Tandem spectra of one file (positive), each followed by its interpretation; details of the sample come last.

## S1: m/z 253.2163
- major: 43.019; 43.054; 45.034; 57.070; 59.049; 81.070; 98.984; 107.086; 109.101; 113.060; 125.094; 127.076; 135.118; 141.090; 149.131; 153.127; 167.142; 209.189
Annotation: Ion formula C16H29O2+; adduct and structure open. Estimated probability 1.00. Eluted at 32.6 min.
Assigned peaks: m/z 209.189 C14H25O+ (C2H4O lost); m/z 167.142 C11H19O+ (C5H10O lost); m/z 153.127 C10H17O+; m/z 141.090 C8H13O2+; m/z 135.118 C10H15+; m/z 127.076 C7H11O2+; m/z 113.060 C6H9O2+; m/z 109.101 C8H13+; m/z 107.086 C8H11+; m/z 81.070 C6H9+; m/z 59.049 C3H7O+; m/z 57.070 C4H9+; m/z 45.034 C2H5O+; m/z 43.054 C3H7+; m/z 43.019 C2H3O+

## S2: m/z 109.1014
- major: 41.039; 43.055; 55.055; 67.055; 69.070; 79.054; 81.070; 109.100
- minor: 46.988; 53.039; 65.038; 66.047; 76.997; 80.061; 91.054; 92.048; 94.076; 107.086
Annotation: Ion formula C8H13+; adduct and structure open. Estimated probability 0.99. Eluted at 32.9 min.
Assigned peaks: m/z 109.100 C8H13+ precursor; m/z 81.070 C6H9+ (C2H4 lost); m/z 79.054 C6H7+ (C2H6 lost); m/z 69.070 C5H9+ (C3H4 lost); m/z 67.055 C5H7+ (C3H6 lost); m/z 65.038 C5H5+ (C3H8 lost); m/z 55.055 C4H7+ (C4H6 lost); m/z 53.039 C4H5+ (C4H8 lost); m/z 43.055 C3H7+ (C5H6 lost); m/z 41.039 C3H5+ (C5H8 lost)

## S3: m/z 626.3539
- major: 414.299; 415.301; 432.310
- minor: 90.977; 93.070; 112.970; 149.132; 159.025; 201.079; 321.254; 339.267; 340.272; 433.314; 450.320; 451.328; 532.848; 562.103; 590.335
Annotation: Ion C32H52NO11+, likely [M+H]+ of C32H51NO11; structure open. Likely class: Steroids and steroid derivatives. Estimated probability 0.94. Eluted at 32.9 min.
Structure candidates for C32H51NO11 [M+H]+, most likely first: CC(CCC(=O)NCC(=O)O)C1CCC2C3CCC4CC(OC5OC(C(=O)O)C(O)C(O)C5O)CCC4(C)C3CC(O)C12C (in silico): 0.17; Glycochenodeoxycholic acid 3-glucuronide, CC(CCC(=O)NCC(=O)O)C1CCC2C3C(O)CC4CC(OC5OC(C(=O)O)C(O)C(O)C5O)CCC4(C)C3CCC12C: 0.15; not listed: 0.68
Assigned peaks: m/z 590.335 C32H48NO9+ (2 H2O lost); m/z 450.320 C26H44NO5+; m/z 432.310 C26H42NO4+; m/z 414.299 C26H40NO3+; m/z 339.267 C24H35O+

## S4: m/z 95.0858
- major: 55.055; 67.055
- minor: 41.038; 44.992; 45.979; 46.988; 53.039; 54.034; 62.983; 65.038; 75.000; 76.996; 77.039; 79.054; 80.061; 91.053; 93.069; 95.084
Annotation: Ion formula C7H11+; adduct and structure open. Estimated probability 1.00. Eluted at 32.9 min.
Assigned peaks: m/z 95.084 C7H11+ precursor; m/z 79.054 C6H7+ (CH4 lost); m/z 67.055 C5H7+ (C2H4 lost); m/z 65.038 C5H5+ (C2H6 lost); m/z 55.055 C4H7+ (C3H4 lost); m/z 53.039 C4H5+ (C3H6 lost); m/z 41.038 C3H5+ (C4H6 lost)

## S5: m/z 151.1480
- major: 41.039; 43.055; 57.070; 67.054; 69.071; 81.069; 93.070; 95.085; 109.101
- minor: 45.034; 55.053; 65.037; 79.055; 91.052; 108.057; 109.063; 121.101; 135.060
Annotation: Ion formula C11H19+; adduct and structure open. Estimated probability 1.00. Eluted at 32.9 min.
Assigned peaks: m/z 121.101 C9H13+ (C2H6 lost); m/z 109.101 C8H13+ (C3H6 lost); m/z 95.085 C7H11+ (C4H8 lost); m/z 93.070 C7H9+ (C4H10 lost); m/z 81.069 C6H9+ (C5H10 lost); m/z 79.055 C6H7+ (C5H12 lost); m/z 69.071 C5H9+ (C6H10 lost); m/z 67.054 C5H7+ (C6H12 lost); m/z 57.070 C4H9+ (C7H10 lost); m/z 43.055 C3H7+; m/z 41.039 C3H5+

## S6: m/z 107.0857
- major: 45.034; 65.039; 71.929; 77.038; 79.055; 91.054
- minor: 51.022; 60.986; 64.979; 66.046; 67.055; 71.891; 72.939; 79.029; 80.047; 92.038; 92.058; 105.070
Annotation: Ion formula C8H11+; adduct and structure open. Estimated probability 1.00. Eluted at 33.0 min.
Assigned peaks: m/z 91.054 C7H7+ (CH4 lost); m/z 79.055 C6H7+ (C2H4 lost); m/z 77.038 C6H5+ (C2H6 lost); m/z 67.055 C5H7+ (C3H4 lost); m/z 65.039 C5H5+ (C3H6 lost); m/z 51.022 C4H3+ (C4H8 lost)

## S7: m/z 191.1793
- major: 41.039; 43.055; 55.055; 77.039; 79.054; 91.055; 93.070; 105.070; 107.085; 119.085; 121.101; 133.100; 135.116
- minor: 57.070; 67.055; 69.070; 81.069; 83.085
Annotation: Ion formula C14H23+; adduct and structure open. Possibly formed in the source. Estimated probability 1.00. Eluted at 33.2 min.
Assigned peaks: m/z 135.116 C10H15+ (C4H8 lost); m/z 133.100 C10H13+ (C4H10 lost); m/z 121.101 C9H13+ (C5H10 lost); m/z 119.085 C9H11+ (C5H12 lost); m/z 107.085 C8H11+ (C6H12 lost); m/z 105.070 C8H9+ (C6H14 lost); m/z 93.070 C7H9+ (C7H14 lost); m/z 91.055 C7H7+; m/z 83.085 C6H11+; m/z 81.069 C6H9+; m/z 79.054 C6H7+; m/z 77.039 C6H5+; m/z 69.070 C5H9+; m/z 67.055 C5H7+; m/z 57.070 C4H9+; m/z 55.055 C4H7+; m/z 43.055 C3H7+; m/z 41.039 C3H5+

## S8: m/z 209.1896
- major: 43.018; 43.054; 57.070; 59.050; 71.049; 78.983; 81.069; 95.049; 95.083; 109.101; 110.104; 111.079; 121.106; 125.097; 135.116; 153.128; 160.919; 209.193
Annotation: Ion formula C14H25O+; adduct and structure open. Estimated probability 0.99. Eluted at 33.2 min.
Assigned peaks: m/z 153.128 C10H17O+ (C4H8 lost); m/z 135.116 C10H15+ (C4H10O lost); m/z 125.097 C8H13O+ (C6H12 lost); m/z 109.101 C8H13+; m/z 95.049 C6H7O+; m/z 81.069 C6H9+; m/z 71.049 C4H7O+; m/z 57.070 C4H9+; m/z 43.054 C3H7+; m/z 43.018 C2H3O+

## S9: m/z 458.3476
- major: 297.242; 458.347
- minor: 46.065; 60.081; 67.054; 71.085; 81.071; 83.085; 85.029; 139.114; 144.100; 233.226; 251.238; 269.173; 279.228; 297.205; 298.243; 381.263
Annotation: Fragments are those of a acylcarnitine. Mass fits CAR 18:1;O2, C25H47NO6, as [M+H]+. Only the carbons, unsaturation and extra oxygens of the chain are known. Eluted at 33.3 min.
Assigned peaks: m/z 458.347 C25H48NO6+ precursor; m/z 381.263 C22H37O5+ (C3H11NO lost); m/z 297.242 C18H33O3+; m/z 297.205 C17H29O4+; m/z 269.173 C15H25O4+; m/z 251.238 C17H31O+; m/z 233.226 C17H29+; m/z 85.029 C4H5O2+; m/z 83.085 C6H11+; m/z 81.071 C6H9+; m/z 71.085 C5H11+; m/z 67.054 C5H7+; m/z 60.081 C3H10N+; m/z 46.065 C2H8N+

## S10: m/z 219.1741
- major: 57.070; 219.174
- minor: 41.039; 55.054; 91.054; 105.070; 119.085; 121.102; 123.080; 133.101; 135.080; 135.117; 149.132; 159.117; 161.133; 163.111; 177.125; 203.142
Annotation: Ion formula C15H23O+; adduct and structure open. Estimated probability 1.00. Eluted at 33.5 min.
Structure candidates for C15H22O [M+H]+, most likely first: C=C1C=C(C(C)(C)C)C(=O)C(C(C)(C)C)=C1: 0.09; 3,5-Di-tert-butylbenzaldehyde, CC(C)(C)c1cc(C=O)cc(C(C)(C)C)c1: 0.05; not listed: 0.86
Assigned peaks: m/z 219.174 C15H23O+ precursor; m/z 203.142 C14H19O+ (CH4 lost); m/z 163.111 C11H15O+ (C4H8 lost); m/z 161.133 C12H17+ (C3H6O lost); m/z 135.080 C9H11O+ (C6H12 lost); m/z 119.085 C9H11+; m/z 57.070 C4H9+; m/z 41.039 C3H5+

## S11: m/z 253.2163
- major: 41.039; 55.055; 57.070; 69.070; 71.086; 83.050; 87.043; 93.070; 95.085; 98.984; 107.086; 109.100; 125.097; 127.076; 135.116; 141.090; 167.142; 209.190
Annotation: Ion formula C16H29O2+; adduct and structure open. Estimated probability 1.00. Eluted at 33.7 min.
Assigned peaks: m/z 209.190 C14H25O+ (C2H4O lost); m/z 167.142 C11H19O+ (C5H10O lost); m/z 141.090 C8H13O2+; m/z 135.116 C10H15+; m/z 127.076 C7H11O2+; m/z 125.097 C8H13O+; m/z 109.100 C8H13+; m/z 107.086 C8H11+; m/z 95.085 C7H11+; m/z 93.070 C7H9+; m/z 87.043 C4H7O2+; m/z 83.050 C5H7O+; m/z 71.086 C5H11+; m/z 69.070 C5H9+; m/z 57.070 C4H9+; m/z 55.055 C4H7+; m/z 41.039 C3H5+

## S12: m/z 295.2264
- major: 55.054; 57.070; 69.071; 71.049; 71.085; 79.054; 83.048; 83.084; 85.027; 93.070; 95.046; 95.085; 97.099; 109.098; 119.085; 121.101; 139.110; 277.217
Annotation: Ion formula C18H31O3+; adduct and structure open. Estimated probability 1.00. Eluted at 34.0 min.
Assigned peaks: m/z 277.217 C18H29O2+ (H2O lost); m/z 121.101 C9H13+; m/z 119.085 C9H11+; m/z 95.085 C7H11+; m/z 93.070 C7H9+; m/z 85.027 C4H5O2+; m/z 83.084 C6H11+; m/z 83.048 C5H7O+; m/z 79.054 C6H7+; m/z 71.085 C5H11+; m/z 71.049 C4H7O+; m/z 69.071 C5H9+; m/z 57.070 C4H9+; m/z 55.054 C4H7+

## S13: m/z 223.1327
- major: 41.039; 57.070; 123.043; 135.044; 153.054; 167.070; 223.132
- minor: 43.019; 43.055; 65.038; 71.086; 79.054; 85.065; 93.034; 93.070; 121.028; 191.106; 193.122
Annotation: Ion formula C13H19O3+; adduct and structure open. Estimated probability 0.99. Eluted at 34.1 min.
Assigned peaks: m/z 223.132 C13H19O3+ precursor; m/z 193.122 C12H17O2+ (CH2O lost); m/z 191.106 C12H15O2+ (CH4O lost); m/z 167.070 C9H11O3+ (C4H8 lost); m/z 153.054 C8H9O3+ (C5H10 lost); m/z 135.044 C8H7O2+ (C5H12O lost); m/z 123.043 C7H7O2+; m/z 121.028 C7H5O2+; m/z 93.070 C7H9+; m/z 93.034 C6H5O+; m/z 85.065 C5H9O+; m/z 79.054 C6H7+; m/z 71.086 C5H11+; m/z 65.038 C5H5+; m/z 57.070 C4H9+; m/z 43.055 C3H7+; m/z 43.019 C2H3O+; m/z 41.039 C3H5+

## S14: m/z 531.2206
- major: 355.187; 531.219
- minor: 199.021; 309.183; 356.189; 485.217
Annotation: Ion C26H36NaO10+, likely [M+Na]+ of C26H36O10; structure open. Estimated probability 0.98. Eluted at 34.2 min.
Assigned peaks: m/z 531.219 C26H36NaO10+ precursor; m/z 485.217 C25H34NaO8+ (CH2O2 lost); m/z 355.187 C20H28NaO4+

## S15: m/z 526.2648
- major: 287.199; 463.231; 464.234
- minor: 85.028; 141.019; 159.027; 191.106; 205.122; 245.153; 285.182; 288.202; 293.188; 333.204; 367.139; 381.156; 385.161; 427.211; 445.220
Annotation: Ion C26H40NO10+, likely [M+NH4]+ of C26H36O10; structure open. Likely class: Prenol lipids. Estimated probability 0.92. Eluted at 34.2 min.
Assigned peaks: m/z 463.231 C25H35O8+ (CH5NO2 lost); m/z 367.139 C18H23O8+; m/z 333.204 C20H29O4+; m/z 287.199 C19H27O2+; m/z 245.153 C16H21O2+; m/z 205.122 C13H17O2+; m/z 191.106 C12H15O2+; m/z 141.019 C6H5O4+

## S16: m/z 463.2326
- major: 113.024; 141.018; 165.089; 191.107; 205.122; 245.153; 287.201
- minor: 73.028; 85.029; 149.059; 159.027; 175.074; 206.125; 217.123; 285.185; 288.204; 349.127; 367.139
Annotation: Ion formula C25H35O8+; adduct and structure open. Estimated probability 0.98. Eluted at 34.2 min.
Assigned peaks: m/z 367.139 C18H23O8+ (C7H12 lost); m/z 349.127 C18H21O7+; m/z 287.201 C19H27O2+; m/z 285.185 C19H25O2+; m/z 245.153 C16H21O2+; m/z 217.123 C14H17O2+; m/z 205.122 C13H17O2+; m/z 191.107 C12H15O2+; m/z 175.074 C11H11O2+; m/z 149.059 C9H9O2+; m/z 141.018 C6H5O4+; m/z 113.024 C5H5O3+; m/z 85.029 C4H5O2+; m/z 73.028 C3H5O2+

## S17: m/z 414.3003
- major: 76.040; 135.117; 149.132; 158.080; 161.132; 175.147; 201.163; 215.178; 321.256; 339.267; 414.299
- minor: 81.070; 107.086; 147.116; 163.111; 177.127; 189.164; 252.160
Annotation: Ion formula C26H40NO3+; adduct and structure open. Likely class: Steroids and steroid derivatives. Estimated probability 1.00. Eluted at 34.4 min.
Assigned peaks: m/z 414.299 C26H40NO3+ precursor; m/z 339.267 C24H35O+ (C2H5NO2 lost); m/z 321.256 C24H33+ (C2H7NO3 lost); m/z 252.160 C14H22NO3+; m/z 215.178 C16H23+; m/z 201.163 C15H21+; m/z 189.164 C14H21+; m/z 177.127 C12H17O+; m/z 175.147 C13H19+; m/z 163.111 C11H15O+; m/z 161.132 C12H17+; m/z 158.080 C7H12NO3+; m/z 149.132 C11H17+; m/z 147.116 C11H15+; m/z 135.117 C10H15+; m/z 107.086 C8H11+; m/z 81.070 C6H9+; m/z 76.040 C2H6NO2+

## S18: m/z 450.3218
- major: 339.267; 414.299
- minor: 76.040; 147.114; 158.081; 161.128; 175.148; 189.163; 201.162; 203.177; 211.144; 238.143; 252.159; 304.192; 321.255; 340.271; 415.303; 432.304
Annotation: Putatively Glycoursodeoxycholic acid (C26H43NO5, [M+H]+): CC(CCC(=O)NCC(=O)O)C1CCC2C3C(O)CC4CC(O)CCC4(C)C3CCC12C Alternative with the same formula: glycodeoxycholic acid (CC(CCC(=O)NCC(=O)O)C1CCC2C3CCC4CC(O)CCC4(C)C3CC(O)C12C). Class: Lipids and lipid-like molecules > Steroids and steroid derivatives. Eluted at 34.4 min.
Assigned peaks: m/z 414.299 C26H40NO3+ (2 H2O lost); m/z 339.267 C24H35O+; m/z 321.255 C24H33+; m/z 252.159 C14H22NO3+; m/z 238.143 C13H20NO3+; m/z 201.162 C15H21+; m/z 189.163 C14H21+; m/z 175.148 C13H19+; m/z 158.081 C7H12NO3+; m/z 76.040 C2H6NO2+

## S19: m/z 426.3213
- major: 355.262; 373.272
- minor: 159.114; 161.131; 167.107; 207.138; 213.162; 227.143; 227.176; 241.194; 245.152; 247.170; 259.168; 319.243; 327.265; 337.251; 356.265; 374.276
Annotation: cholic acid, C24H40O5, [M+NH4]+, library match (level 2). SMILES CC(CCC(=O)O)C1CCC2C3C(O)CC4CC(O)CCC4(C)C3CC(O)C12C. (Lipids and lipid-like molecules / Steroids and steroid derivatives). Eluted at 34.5 min.
Assigned peaks: m/z 373.272 C24H37O3+ (2 H2O + NH3 lost); m/z 355.262 C24H35O2+ (H9NO3 lost); m/z 337.251 C24H33O+ (H11NO4 lost); m/z 213.162 C16H21+; m/z 207.138 C13H19O2+; m/z 167.107 C10H15O2+; m/z 161.131 C12H17+

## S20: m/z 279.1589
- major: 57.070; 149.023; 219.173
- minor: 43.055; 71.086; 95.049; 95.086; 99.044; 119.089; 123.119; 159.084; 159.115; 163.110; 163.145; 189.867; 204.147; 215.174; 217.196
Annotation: Ion C16H23O4+, likely [M+H]+ of C16H22O4; structure open. Likely class: Benzene and substituted derivatives. Estimated probability 0.90. Eluted at 34.9 min.
Structure candidates for C16H22O4 [M+H]+, most likely first: Diisobutyl phthalate, CC(C)COC(=O)c1ccccc1C(=O)OCC(C)C: 0.11; Isooctyl hydrogen phthalate, CC(C)CCCCCOC(=O)c1ccccc1C(=O)O: 0.05; Dibutyl phthalate, CCCCOC(=O)c1ccccc1C(=O)OCCCC: 0.04; not listed: 0.80
Assigned peaks: m/z 149.023 C8H5O3+; m/z 95.086 C7H11+; m/z 95.049 C6H7O+; m/z 57.070 C4H9+; m/z 43.055 C3H7+

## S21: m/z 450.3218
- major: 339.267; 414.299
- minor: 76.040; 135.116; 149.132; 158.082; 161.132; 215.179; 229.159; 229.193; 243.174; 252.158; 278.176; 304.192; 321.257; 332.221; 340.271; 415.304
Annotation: Glycoursodeoxycholic acid, CC(CCC(=O)NCC(=O)O)C1CCC2C3C(O)CC4CC(O)CCC4(C)C3CCC12C or a close isomer (C26H43NO5, [M+H]+). Likely class: Steroids and steroid derivatives. Estimated probability 0.95. Eluted at 35.0 min.
Assigned peaks: m/z 414.299 C26H40NO3+ (2 H2O lost); m/z 339.267 C24H35O+; m/z 321.257 C24H33+; m/z 215.179 C16H23+; m/z 158.082 C7H12NO3+; m/z 76.040 C2H6NO2+

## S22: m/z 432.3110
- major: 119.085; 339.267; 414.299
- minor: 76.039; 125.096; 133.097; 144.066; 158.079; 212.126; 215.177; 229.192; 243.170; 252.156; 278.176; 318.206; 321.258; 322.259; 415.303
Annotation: Ion formula C26H42NO4+; adduct and structure open. Estimated probability 1.00. Eluted at 35.1 min.
Assigned peaks: m/z 414.299 C26H40NO3+ (H2O lost); m/z 339.267 C24H35O+ (C2H7NO3 lost); m/z 321.258 C24H33+; m/z 318.206 C19H28NO3+; m/z 278.176 C16H24NO3+; m/z 144.066 C6H10NO3+; m/z 125.096 C8H13O+; m/z 119.085 C9H11+; m/z 76.039 C2H6NO2+

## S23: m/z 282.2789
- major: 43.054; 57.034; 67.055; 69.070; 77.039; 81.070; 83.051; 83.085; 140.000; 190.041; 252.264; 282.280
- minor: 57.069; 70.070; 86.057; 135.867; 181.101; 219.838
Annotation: Ion formula C18H36NO+; adduct and structure open. Estimated probability 0.97. Eluted at 35.3 min.
Assigned peaks: m/z 282.280 C18H36NO+ precursor; m/z 83.085 C6H11+; m/z 81.070 C6H9+; m/z 77.039 C6H5+; m/z 69.070 C5H9+; m/z 67.055 C5H7+; m/z 57.069 C4H9+; m/z 57.034 C3H5O+; m/z 43.054 C3H7+

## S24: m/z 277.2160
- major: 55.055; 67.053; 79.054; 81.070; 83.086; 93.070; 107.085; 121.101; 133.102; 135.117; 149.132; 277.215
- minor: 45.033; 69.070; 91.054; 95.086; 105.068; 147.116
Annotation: Lipid FA 18:3;O (C18H30O3, [M+H-H2O]+), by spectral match. Only the carbons, unsaturation and extra oxygens of the chain are known. (fatty acid). Eluted at 35.5 min.
Assigned peaks: m/z 277.215 C18H29O2+ precursor; m/z 149.132 C11H17+; m/z 147.116 C11H15+; m/z 135.117 C10H15+; m/z 133.102 C10H13+; m/z 121.101 C9H13+; m/z 107.085 C8H11+; m/z 95.086 C7H11+; m/z 93.070 C7H9+; m/z 91.054 C7H7+; m/z 83.086 C6H11+; m/z 81.070 C6H9+; m/z 79.054 C6H7+; m/z 69.070 C5H9+; m/z 67.053 C5H7+; m/z 55.055 C4H7+

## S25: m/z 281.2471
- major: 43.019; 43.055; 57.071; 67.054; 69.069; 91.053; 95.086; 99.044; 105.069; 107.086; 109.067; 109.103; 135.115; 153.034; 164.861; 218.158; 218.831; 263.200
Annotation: Ion formula C18H33O2+; adduct and structure open. Estimated probability 0.96. Eluted at 35.8 min.
Assigned peaks: m/z 107.086 C8H11+; m/z 105.069 C8H9+; m/z 99.044 C5H7O2+; m/z 95.086 C7H11+; m/z 91.053 C7H7+; m/z 69.069 C5H9+; m/z 67.054 C5H7+; m/z 57.071 C4H9+; m/z 43.055 C3H7+; m/z 43.019 C2H3O+

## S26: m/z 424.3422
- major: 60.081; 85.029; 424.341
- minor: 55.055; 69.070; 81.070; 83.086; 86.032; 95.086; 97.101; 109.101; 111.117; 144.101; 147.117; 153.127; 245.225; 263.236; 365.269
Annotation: Ion formula C25H46NO4+; adduct and structure open. Likely class: Fatty Acyls. Estimated probability 1.00. Eluted at 36.0 min.
Assigned peaks: m/z 424.341 C25H46NO4+ precursor; m/z 144.101 C7H14NO2+; m/z 97.101 C7H13+; m/z 85.029 C4H5O2+; m/z 83.086 C6H11+; m/z 69.070 C5H9+; m/z 60.081 C3H10N+

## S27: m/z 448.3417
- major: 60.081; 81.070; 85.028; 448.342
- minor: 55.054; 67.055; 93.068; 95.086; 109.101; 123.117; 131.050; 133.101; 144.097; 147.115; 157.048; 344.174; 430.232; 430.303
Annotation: Ion formula C27H46NO4+; adduct and structure open. Estimated probability 0.96. Eluted at 36.2 min.
Assigned peaks: m/z 448.342 C27H46NO4+ precursor; m/z 133.101 C10H13+; m/z 131.050 C9H7O+; m/z 123.117 C9H15+; m/z 109.101 C8H13+; m/z 95.086 C7H11+; m/z 85.028 C4H5O2+; m/z 81.070 C6H9+; m/z 67.055 C5H7+; m/z 60.081 C3H10N+; m/z 55.054 C4H7+

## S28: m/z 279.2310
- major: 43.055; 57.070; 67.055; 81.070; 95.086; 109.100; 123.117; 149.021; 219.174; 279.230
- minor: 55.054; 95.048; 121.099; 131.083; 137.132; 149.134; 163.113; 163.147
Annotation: Ion formula C18H31O2+; adduct and structure open. Likely class: Fatty Acyls. Estimated probability 1.00. Eluted at 36.4 min.
Assigned peaks: m/z 279.230 C18H31O2+ precursor; m/z 219.174 C15H23O+ (C3H8O lost); m/z 163.147 C12H19+; m/z 137.132 C10H17+; m/z 123.117 C9H15+; m/z 109.100 C8H13+; m/z 95.086 C7H11+; m/z 95.048 C6H7O+; m/z 81.070 C6H9+; m/z 67.055 C5H7+; m/z 57.070 C4H9+; m/z 55.054 C4H7+; m/z 43.055 C3H7+

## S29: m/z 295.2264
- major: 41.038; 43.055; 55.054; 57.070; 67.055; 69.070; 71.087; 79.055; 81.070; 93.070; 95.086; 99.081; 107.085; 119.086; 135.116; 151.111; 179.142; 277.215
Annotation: Ion formula C18H31O3+; adduct and structure open. Estimated probability 1.00. Eluted at 36.6 min.
Assigned peaks: m/z 277.215 C18H29O2+ (H2O lost); m/z 179.142 C12H19O+; m/z 151.111 C10H15O+; m/z 135.116 C10H15+; m/z 119.086 C9H11+; m/z 107.085 C8H11+; m/z 99.081 C6H11O+; m/z 95.086 C7H11+; m/z 93.070 C7H9+; m/z 81.070 C6H9+; m/z 79.055 C6H7+; m/z 71.087 C5H11+; m/z 69.070 C5H9+; m/z 67.055 C5H7+; m/z 57.070 C4H9+; m/z 55.054 C4H7+; m/z 43.055 C3H7+; m/z 41.038 C3H5+

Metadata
Species: Homo sapiens
Mass spectrometer: 6545 Q-TOF LC/MS
Project: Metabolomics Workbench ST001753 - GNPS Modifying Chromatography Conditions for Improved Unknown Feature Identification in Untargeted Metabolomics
